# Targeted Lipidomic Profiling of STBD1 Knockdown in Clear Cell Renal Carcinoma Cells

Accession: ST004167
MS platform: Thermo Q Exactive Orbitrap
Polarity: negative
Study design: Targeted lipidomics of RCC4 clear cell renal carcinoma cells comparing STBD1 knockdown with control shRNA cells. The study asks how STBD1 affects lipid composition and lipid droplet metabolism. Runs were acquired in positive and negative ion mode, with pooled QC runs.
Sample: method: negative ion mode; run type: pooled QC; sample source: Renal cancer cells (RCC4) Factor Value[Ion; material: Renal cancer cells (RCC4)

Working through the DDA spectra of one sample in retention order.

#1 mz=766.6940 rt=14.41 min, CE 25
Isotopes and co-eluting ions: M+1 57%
strong (>30%): 720.688 [C46H90NO4- loss of CH2O2] 690.677 [C45H88NO3- loss of C2H4O3]
medium (5-30%): 629.408 504.506 420.772 264.769 224.740 188.859 112.984 107.977
Interpretation: The ion is C47H92NO6-.

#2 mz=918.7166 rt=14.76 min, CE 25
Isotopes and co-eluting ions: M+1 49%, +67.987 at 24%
strong (>30%): 858.693 395.390 [C26H51O2-] 255.232 [C16H31O2-]
medium (5-30%): 374.679 354.023 139.150 112.984
Interpretation: PC 16:0_26:0, C50H100NO8P, [M+HCOO]-; phosphatidylcholine by its class-specific fragments.

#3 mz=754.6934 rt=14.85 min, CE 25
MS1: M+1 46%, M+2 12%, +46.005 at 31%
strong (>30%): 708.686 [C45H90NO4- loss of CH2O2]
medium (5-30%): 696.100 611.156 554.102
Interpretation: The ion is C46H92NO6-. Likely class: Sphingolipids.

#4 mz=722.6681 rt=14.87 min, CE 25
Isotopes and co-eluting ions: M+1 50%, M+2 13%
strong (>30%): 676.663 [C44H86NO3- loss of CH2O2]
medium (5-30%): 646.651 [C43H84NO2- loss of C2H4O3] 570.798 533.635 420.420 [C28H54NO-]
Interpretation: The ion is C45H88NO5-.

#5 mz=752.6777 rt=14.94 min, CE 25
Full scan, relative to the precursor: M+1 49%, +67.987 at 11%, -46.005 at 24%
strong (>30%): 706.671 [C45H88NO4- loss of CH2O2]
medium (5-30%): 692.566 356.045 336.351 227.846 80.000
Interpretation: The ion is C46H90NO6-.

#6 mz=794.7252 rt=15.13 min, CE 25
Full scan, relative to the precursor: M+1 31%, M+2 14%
strong (>30%): 748.719 [C48H94NO4- loss of CH2O2] 718.716
medium (5-30%): 448.450 196.902 135.078
Interpretation: The ion is C49H96NO6-.

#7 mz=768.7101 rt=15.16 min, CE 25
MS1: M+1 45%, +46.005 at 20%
strong (>30%): 722.705 [C46H92NO4- loss of CH2O2]
medium (5-30%): 699.563 580.353 580.254 422.400 [C27H52NO2-] 410.399 [C26H52NO2-] 395.387 323.297
Interpretation: The ion is C47H94NO6-.

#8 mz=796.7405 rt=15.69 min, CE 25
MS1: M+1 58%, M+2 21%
strong (>30%): 750.733 [C48H96NO4- loss of CH2O2]
medium (5-30%): 739.323 450.431 [C29H56NO2-] 438.431 [C28H56NO2-] 367.363 323.296 [C21H39O2-] 245.837
Interpretation: The ion is C49H98NO6-.

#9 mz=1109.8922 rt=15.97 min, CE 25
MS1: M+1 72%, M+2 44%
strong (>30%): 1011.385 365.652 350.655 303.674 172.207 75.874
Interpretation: No confident match or formula.

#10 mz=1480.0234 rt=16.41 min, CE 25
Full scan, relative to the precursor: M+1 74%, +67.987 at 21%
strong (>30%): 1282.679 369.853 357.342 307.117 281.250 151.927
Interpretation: Not annotated.

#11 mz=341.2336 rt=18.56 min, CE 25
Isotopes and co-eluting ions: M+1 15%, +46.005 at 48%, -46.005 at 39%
strong (>30%): 297.243 [C18H33O3- loss of CO2] 75.007
medium (5-30%): 341.235 [C19H33O5- (precursor)] 98.008
Interpretation: The ion is C19H33O5-.

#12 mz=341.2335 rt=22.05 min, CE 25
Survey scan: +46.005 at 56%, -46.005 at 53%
strong (>30%): 297.244 [C18H33O3- loss of CO2] 75.007
medium (5-30%): 295.843 295.242
Interpretation: The ion is C19H33O5-.

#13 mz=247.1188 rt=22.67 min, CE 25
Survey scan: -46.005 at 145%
strong (>30%): 247.119 [C11H19O6- (precursor)] 173.081 [C8H13O4- loss of C3H6O2]
medium (5-30%): 104.952 101.084 84.929
Interpretation: The ion is C11H19O6-.

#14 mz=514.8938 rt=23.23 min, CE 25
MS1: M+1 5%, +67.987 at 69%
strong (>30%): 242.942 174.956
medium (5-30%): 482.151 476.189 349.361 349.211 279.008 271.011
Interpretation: Unassigned.

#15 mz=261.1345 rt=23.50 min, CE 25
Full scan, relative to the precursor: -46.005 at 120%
strong (>30%): 261.134 [C12H21O6- (precursor)] 187.097 [C9H15O4- loss of C3H6O2] 125.096 [C8H13O- loss of C4H8O5]
medium (5-30%): 168.100 160.186 134.843
Interpretation: The ion is C12H21O6-.
